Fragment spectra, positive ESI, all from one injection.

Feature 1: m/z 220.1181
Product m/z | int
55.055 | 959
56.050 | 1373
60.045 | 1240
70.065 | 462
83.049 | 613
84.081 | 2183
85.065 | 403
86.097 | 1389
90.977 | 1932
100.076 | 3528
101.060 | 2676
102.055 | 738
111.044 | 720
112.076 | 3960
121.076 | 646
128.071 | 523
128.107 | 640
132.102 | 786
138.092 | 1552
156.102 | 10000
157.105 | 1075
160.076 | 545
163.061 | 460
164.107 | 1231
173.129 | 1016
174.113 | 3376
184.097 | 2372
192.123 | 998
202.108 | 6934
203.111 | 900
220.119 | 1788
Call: C9H18NO5+; most likely C9H17NO5 as [M+H]+. No structure assigned. Confidence 0.96. Retention 29 s.
Fragment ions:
m/z 55.055 C4H7+
m/z 56.050 C3H6N+
m/z 60.045 C2H6NO+
m/z 70.065 C4H8N+
m/z 83.049 C5H7O+
m/z 84.081 C5H10N+
m/z 85.065 C5H9O+
m/z 86.097 C5H12N+
m/z 100.076 C5H10NO+
m/z 101.060 C5H9O2+
m/z 102.055 C4H8NO2+
m/z 111.044 C6H7O2+
m/z 112.076 C6H10NO+
m/z 128.071 C6H10NO2+ loss of C3H8O3
m/z 128.107 C7H14NO+ loss of C2H4O4
m/z 132.102 C6H14NO2+ loss of C3H4O3
m/z 138.092 C8H12NO+ loss of CH6O4
m/z 156.102 C8H14NO2+ loss of CH2O2 + H2O
m/z 174.113 C8H16NO3+ loss of CH2O2
m/z 184.097 C9H14NO3+ loss of 2 H2O
m/z 192.123 C8H18NO4+ loss of CO
m/z 202.108 C9H16NO4+ loss of H2O
m/z 220.119 C9H18NO5+ (precursor)

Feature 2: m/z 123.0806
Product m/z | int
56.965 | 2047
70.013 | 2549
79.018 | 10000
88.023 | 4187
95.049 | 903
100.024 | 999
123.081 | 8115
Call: C8H11O+; most likely C8H10O as [M+H]+. No structure assigned. Confidence 0.99. Retention 131 s.
Fragment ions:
m/z 79.018 C5H3O+ loss of C3H8
m/z 95.049 C6H7O+ loss of C2H4
m/z 123.081 C8H11O+ (precursor)

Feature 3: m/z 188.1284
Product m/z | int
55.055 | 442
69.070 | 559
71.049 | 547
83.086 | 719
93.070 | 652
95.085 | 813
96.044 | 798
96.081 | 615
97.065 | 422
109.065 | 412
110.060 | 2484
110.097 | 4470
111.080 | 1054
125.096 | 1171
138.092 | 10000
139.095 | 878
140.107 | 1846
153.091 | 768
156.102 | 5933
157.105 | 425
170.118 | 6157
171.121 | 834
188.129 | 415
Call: The ion is C9H18NO3+. Confidence 1.00. Retention 132 s.
Fragment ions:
m/z 55.055 C4H7+
m/z 69.070 C5H9+
m/z 71.049 C4H7O+
m/z 83.086 C6H11+
m/z 93.070 C7H9+ loss of C2H9NO3
m/z 95.085 C7H11+ loss of C2H7NO3
m/z 96.044 C5H6NO+ loss of C4H12O2
m/z 96.081 C6H10N+ loss of C3H8O3
m/z 97.065 C6H9O+ loss of C3H9NO2
m/z 109.065 C7H9O+ loss of C2H9NO2
m/z 110.060 C6H8NO+ loss of C3H10O2
m/z 110.097 C7H12N+ loss of C2H6O3
m/z 111.080 C7H11O+ loss of C2H7NO2
m/z 125.096 C8H13O+ loss of CH5NO2
m/z 138.092 C8H12NO+ loss of CH6O2
m/z 140.107 C8H14NO+ loss of CH4O2
m/z 153.091 C9H13O2+ loss of H2O + NH3
m/z 156.102 C8H14NO2+ loss of CH4O
m/z 170.118 C9H16NO2+ loss of H2O
m/z 188.129 C9H18NO3+ (precursor)

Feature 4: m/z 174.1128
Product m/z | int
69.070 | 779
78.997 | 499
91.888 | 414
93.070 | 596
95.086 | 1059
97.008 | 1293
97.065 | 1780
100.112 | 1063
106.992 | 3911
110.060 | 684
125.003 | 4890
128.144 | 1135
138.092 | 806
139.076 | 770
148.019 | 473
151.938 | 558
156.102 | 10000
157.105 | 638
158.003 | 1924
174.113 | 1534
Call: The ion is C8H16NO3+. Confidence 0.95. Retention 115 s.
Fragment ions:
m/z 69.070 C5H9+
m/z 93.070 C7H9+ loss of CH7NO3
m/z 95.086 C7H11+ loss of CH5NO3
m/z 97.065 C6H9O+ loss of C2H7NO2
m/z 100.112 C6H14N+ loss of C2H2O3
m/z 110.060 C6H8NO+ loss of C2H8O2
m/z 138.092 C8H12NO+ loss of 2 H2O
m/z 139.076 C8H11O2+ loss of H2O + NH3
m/z 156.102 C8H14NO2+ loss of H2O
m/z 174.113 C8H16NO3+ (precursor)

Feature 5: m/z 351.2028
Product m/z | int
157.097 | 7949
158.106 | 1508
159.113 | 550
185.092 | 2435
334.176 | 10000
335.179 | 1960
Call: C17H27N4O4+; most likely C17H23N3O4 as [M+NH4]+. No structure assigned. Likely class: Carboxylic acids and derivatives. Confidence 0.84. Retention 124 s.
Fragment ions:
m/z 157.097 C7H13N2O2+
m/z 159.113 C7H15N2O2+
m/z 185.092 C8H13N2O3+
m/z 334.176 C17H24N3O4+ loss of NH3

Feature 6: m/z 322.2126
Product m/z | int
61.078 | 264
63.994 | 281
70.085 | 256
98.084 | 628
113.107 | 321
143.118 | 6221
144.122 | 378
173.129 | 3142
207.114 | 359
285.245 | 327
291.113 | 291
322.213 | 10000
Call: C17H27N3O3, seen as [M+H]+; assigned to O-Desarylranolazine, Cc1cccc(C)c1NC(=O)CN1CCN(CC(O)CO)CC1. Likely class: Benzene and substituted derivatives. Confidence 0.96. Retention 103 s.
Fragment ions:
m/z 113.107 C6H13N2+
m/z 143.118 C7H15N2O+
m/z 173.129 C8H17N2O2+
m/z 207.114 C11H15N2O2+
m/z 322.213 C17H28N3O3+ (precursor)
Chance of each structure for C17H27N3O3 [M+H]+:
O-Desarylranolazine, Cc1cccc(C)c1NC(=O)CN1CCN(CC(O)CO)CC1: 0.96
something else: 0.04

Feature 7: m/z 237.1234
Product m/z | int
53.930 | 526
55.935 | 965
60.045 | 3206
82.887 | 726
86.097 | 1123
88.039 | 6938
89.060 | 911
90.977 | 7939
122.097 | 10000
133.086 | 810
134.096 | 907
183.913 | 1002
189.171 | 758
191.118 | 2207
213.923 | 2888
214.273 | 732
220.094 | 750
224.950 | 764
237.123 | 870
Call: C12H17N2O3+; most likely C12H16N2O3 as [M+H]+. No structure assigned. Likely class: Carboxylic acids and derivatives. Confidence 0.95. Retention 88 s.
Fragment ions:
m/z 60.045 C2H6NO+
m/z 86.097 C5H12N+
m/z 88.039 C3H6NO2+
m/z 122.097 C8H12N+
m/z 134.096 C9H12N+
m/z 191.118 C11H15N2O+ loss of CH2O2
m/z 237.123 C12H17N2O3+ (precursor)

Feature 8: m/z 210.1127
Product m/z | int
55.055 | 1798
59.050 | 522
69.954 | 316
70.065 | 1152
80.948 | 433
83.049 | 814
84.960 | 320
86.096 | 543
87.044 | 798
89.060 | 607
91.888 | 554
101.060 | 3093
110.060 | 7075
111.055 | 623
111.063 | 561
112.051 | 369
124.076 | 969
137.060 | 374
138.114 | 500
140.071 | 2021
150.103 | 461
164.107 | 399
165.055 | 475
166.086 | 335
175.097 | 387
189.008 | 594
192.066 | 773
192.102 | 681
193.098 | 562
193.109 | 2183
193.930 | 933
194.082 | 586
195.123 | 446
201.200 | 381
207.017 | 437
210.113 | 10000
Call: The ion is C11H16NO3+. Confidence 0.97. Retention 37 s.
Fragment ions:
m/z 55.055 C4H7+
m/z 59.050 C3H7O+
m/z 70.065 C4H8N+
m/z 83.049 C5H7O+
m/z 86.096 C5H12N+
m/z 87.044 C4H7O2+
m/z 101.060 C5H9O2+
m/z 110.060 C6H8NO+
m/z 124.076 C7H10NO+ loss of C4H6O2
m/z 137.060 C8H9O2+ loss of C3H7NO
m/z 140.071 C7H10NO2+ loss of C4H6O
m/z 164.107 C10H14NO+ loss of CH2O2
m/z 165.055 C9H9O3+ loss of C2H7N
m/z 166.086 C9H12NO2+ loss of C2H4O
m/z 192.102 C11H14NO2+ loss of H2O
m/z 194.082 C10H12NO3+ loss of CH4
m/z 210.113 C11H16NO3+ (precursor)

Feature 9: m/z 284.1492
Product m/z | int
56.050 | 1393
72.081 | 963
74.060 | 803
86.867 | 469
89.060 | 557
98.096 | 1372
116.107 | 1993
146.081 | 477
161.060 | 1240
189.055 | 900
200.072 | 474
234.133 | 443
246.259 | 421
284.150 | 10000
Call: C14H22NO5+; most likely C14H21NO5 as [M+H]+. No structure assigned. Confidence 0.97. Retention 99 s.
Fragment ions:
m/z 56.050 C3H6N+
m/z 72.081 C4H10N+
m/z 74.060 C3H8NO+
m/z 89.060 C4H9O2+
m/z 98.096 C6H12N+
m/z 116.107 C6H14NO+
m/z 146.081 C6H12NO3+
m/z 189.055 C11H9O3+ loss of C3H13NO2
m/z 234.133 C10H20NO5+ loss of C4H2
m/z 284.150 C14H22NO5+ (precursor)
Chance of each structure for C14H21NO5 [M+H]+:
CC(C)NCC(O)COc1ccc(O)cc1CC(=O)O (in silico): 0.06
CC(C)NCC(O)COc1ccc(CC(=O)O)cc1O: 0.04
something else: 0.90

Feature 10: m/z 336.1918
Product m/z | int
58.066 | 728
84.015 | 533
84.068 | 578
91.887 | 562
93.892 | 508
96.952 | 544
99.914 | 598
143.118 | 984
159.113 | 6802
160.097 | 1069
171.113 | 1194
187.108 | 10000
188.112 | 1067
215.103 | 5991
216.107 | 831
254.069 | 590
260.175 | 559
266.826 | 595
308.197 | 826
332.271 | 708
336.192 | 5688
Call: C17H26N3O4+; most likely C17H25N3O4 as [M+H]+. No structure assigned. Confidence 0.92. Retention 98 s.
Fragment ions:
m/z 58.066 C3H8N+
m/z 143.118 C7H15N2O+
m/z 159.113 C7H15N2O2+
m/z 160.097 C7H14NO3+
m/z 171.113 C8H15N2O2+
m/z 187.108 C8H15N2O3+
m/z 215.103 C9H15N2O4+
m/z 260.175 C15H22N3O+ loss of C2H4O3
m/z 308.197 C16H26N3O3+ loss of CO
m/z 336.192 C17H26N3O4+ (precursor)

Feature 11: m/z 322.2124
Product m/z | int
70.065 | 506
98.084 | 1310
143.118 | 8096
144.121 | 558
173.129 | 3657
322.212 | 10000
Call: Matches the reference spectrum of O-Desarylranolazine. Formula C17H27N3O3, ion [M+H]+, structure Cc1cccc(C)c1NC(=O)CN1CCN(CC(O)CO)CC1. Retention 92 s.
Fragment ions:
m/z 70.065 C4H8N+
m/z 143.118 C7H15N2O+
m/z 173.129 C8H17N2O2+
m/z 322.212 C17H28N3O3+ (precursor)

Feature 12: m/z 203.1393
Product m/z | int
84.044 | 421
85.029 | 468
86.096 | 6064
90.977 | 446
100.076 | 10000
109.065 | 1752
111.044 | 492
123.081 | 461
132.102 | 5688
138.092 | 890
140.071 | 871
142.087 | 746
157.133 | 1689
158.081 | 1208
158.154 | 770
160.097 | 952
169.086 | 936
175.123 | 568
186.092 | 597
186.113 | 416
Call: C9H19N2O3+; most likely C9H18N2O3 as [M+H]+. No structure assigned. Likely class: Carboxylic acids and derivatives. Confidence 0.93. Retention 33 s.
Fragment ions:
m/z 84.044 C4H6NO+
m/z 85.029 C4H5O2+
m/z 86.096 C5H12N+
m/z 100.076 C5H10NO+
m/z 109.065 C7H9O+ loss of C2H10N2O2
m/z 111.044 C6H7O2+ loss of C3H12N2O
m/z 123.081 C8H11O+ loss of CH8N2O2
m/z 132.102 C6H14NO2+ loss of C3H5NO
m/z 138.092 C8H12NO+ loss of CH7NO2
m/z 140.071 C7H10NO2+ loss of C2H9NO
m/z 142.087 C7H12NO2+ loss of C2H7NO
m/z 157.133 C8H17N2O+ loss of CH2O2
m/z 158.081 C7H12NO3+ loss of C2H7N
m/z 160.097 C7H14NO3+ loss of C2H5N
m/z 186.113 C9H16NO3+ loss of NH3
Chance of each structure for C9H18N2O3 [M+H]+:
Ala-Leu, CC(C)CC(NC(=O)C(C)N)C(=O)O: 0.11
Ala-Ile, CCC(C)C(NC(=O)C(C)N)C(=O)O: 0.08
something else: 0.81

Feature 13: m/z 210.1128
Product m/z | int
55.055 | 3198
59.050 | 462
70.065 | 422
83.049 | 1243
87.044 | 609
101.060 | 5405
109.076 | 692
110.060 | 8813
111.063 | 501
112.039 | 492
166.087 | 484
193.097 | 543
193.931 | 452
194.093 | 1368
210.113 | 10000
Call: The ion is C11H16NO3+. Confidence 0.99. Retention 26 s.
Fragment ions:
m/z 55.055 C4H7+
m/z 59.050 C3H7O+
m/z 70.065 C4H8N+
m/z 83.049 C5H7O+
m/z 87.044 C4H7O2+
m/z 101.060 C5H9O2+
m/z 110.060 C6H8NO+
m/z 112.039 C5H6NO2+ loss of C6H10O
m/z 166.087 C9H12NO2+ loss of C2H4O
m/z 210.113 C11H16NO3+ (precursor)
Chance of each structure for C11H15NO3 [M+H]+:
5-(4-methyl-2-oxo-1-pyridinyl)pentanoic acid, Cc1ccn(CCCCC(=O)O)c(=O)c1: 0.06
5-(3-methyl-2-oxo-1-pyridinyl)pentanoic acid, Cc1cccn(CCCCC(=O)O)c1=O: 0.04
something else: 0.90

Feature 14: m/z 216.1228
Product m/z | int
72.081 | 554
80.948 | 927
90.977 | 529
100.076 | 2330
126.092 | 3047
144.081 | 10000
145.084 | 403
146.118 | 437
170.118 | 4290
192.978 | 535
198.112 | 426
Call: C10H18NO4+; most likely C10H17NO4 as [M+H]+. No structure assigned. Confidence 0.85. Retention 113 s.
Fragment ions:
m/z 72.081 C4H10N+
m/z 100.076 C5H10NO+
m/z 126.092 C7H12NO+ loss of C3H6O3
m/z 144.081 C10H10N+ loss of H8O4
m/z 146.118 C7H16NO2+ loss of C3H2O2
m/z 170.118 C9H16NO2+ loss of CH2O2
m/z 198.112 C10H16NO3+ loss of H2O

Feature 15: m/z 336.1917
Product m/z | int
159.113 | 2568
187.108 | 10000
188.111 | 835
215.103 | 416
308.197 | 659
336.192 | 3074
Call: C17H26N3O4+; most likely C17H25N3O4 as [M+H]+. No structure assigned. Confidence 0.96. Retention 77 s.
Fragment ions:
m/z 159.113 C7H15N2O2+
m/z 187.108 C8H15N2O3+
m/z 215.103 C9H15N2O4+
m/z 308.197 C16H26N3O3+ loss of CO
m/z 336.192 C17H26N3O4+ (precursor)

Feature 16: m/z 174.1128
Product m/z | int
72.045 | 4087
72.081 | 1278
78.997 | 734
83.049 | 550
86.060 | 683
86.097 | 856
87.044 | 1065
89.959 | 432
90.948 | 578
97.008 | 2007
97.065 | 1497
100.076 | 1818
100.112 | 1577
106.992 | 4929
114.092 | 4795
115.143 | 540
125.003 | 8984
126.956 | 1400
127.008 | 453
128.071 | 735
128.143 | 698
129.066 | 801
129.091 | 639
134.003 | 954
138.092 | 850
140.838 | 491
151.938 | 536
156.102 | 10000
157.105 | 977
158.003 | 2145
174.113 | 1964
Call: The ion is C8H16NO3+. Possibly formed in the source. Confidence 0.95. Retention 69 s.
Fragment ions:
m/z 72.045 C3H6NO+
m/z 72.081 C4H10N+
m/z 83.049 C5H7O+ loss of C3H9NO2
m/z 86.060 C4H8NO+ loss of C4H8O2
m/z 86.097 C5H12N+ loss of C3H4O3
m/z 87.044 C4H7O2+ loss of C4H9NO
m/z 97.065 C6H9O+ loss of C2H7NO2
m/z 100.076 C5H10NO+ loss of C3H6O2
m/z 100.112 C6H14N+ loss of C2H2O3
m/z 114.092 C6H12NO+ loss of C2H4O2
m/z 128.071 C6H10NO2+ loss of C2H6O
m/z 129.091 C7H13O2+ loss of CH3NO
m/z 138.092 C8H12NO+ loss of 2 H2O
m/z 156.102 C8H14NO2+ loss of H2O
m/z 174.113 C8H16NO3+ (precursor)

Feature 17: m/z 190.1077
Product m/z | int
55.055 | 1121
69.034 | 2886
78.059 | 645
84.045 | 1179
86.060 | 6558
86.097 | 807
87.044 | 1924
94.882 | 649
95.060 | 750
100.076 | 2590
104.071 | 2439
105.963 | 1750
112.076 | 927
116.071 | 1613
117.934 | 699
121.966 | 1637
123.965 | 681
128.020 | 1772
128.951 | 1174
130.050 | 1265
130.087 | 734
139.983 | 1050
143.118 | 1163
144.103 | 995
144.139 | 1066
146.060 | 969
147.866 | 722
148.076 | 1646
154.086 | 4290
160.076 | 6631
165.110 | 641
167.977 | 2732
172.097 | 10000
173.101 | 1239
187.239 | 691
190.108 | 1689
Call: The ion is C8H16NO4+. Confidence 0.99. Retention 31 s.
Fragment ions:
m/z 55.055 C4H7+
m/z 69.034 C4H5O+
m/z 84.045 C4H6NO+
m/z 86.060 C4H8NO+
m/z 86.097 C5H12N+
m/z 87.044 C4H7O2+
m/z 100.076 C5H10NO+ loss of C3H6O3
m/z 104.071 C4H10NO2+ loss of C4H6O2
m/z 112.076 C6H10NO+ loss of C2H6O3
m/z 116.071 C5H10NO2+ loss of C3H6O2
m/z 130.050 C5H8NO3+ loss of C3H8O
m/z 130.087 C6H12NO2+ loss of C2H4O2
m/z 144.103 C7H14NO2+ loss of CH2O2
m/z 154.086 C8H12NO2+ loss of 2 H2O
m/z 172.097 C8H14NO3+ loss of H2O
m/z 190.108 C8H16NO4+ (precursor)

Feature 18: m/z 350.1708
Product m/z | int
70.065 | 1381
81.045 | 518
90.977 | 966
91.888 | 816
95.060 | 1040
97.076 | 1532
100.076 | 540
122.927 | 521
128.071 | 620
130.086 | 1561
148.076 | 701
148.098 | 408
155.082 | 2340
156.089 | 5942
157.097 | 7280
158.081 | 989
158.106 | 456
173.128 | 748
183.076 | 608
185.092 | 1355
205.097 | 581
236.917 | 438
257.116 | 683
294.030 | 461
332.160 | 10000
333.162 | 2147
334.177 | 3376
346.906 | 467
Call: Tentative composition C17H24N3O5+. Confidence 0.59. Retention 128 s.
Fragment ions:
m/z 70.065 C4H8N+
m/z 81.045 C4H5N2+
m/z 95.060 C5H7N2+
m/z 97.076 C5H9N2+
m/z 100.076 C5H10NO+
m/z 128.071 C6H10NO2+
m/z 130.086 C6H12NO2+
m/z 148.076 C9H10NO+
m/z 148.098 C6H14NO3+
m/z 155.082 C7H11N2O2+
m/z 157.097 C7H13N2O2+
m/z 158.081 C7H12NO3+
m/z 173.128 C8H17N2O2+
m/z 183.076 C8H11N2O3+
m/z 185.092 C8H13N2O3+
m/z 205.097 C11H13N2O2+
m/z 332.160 C17H22N3O4+ loss of H2O
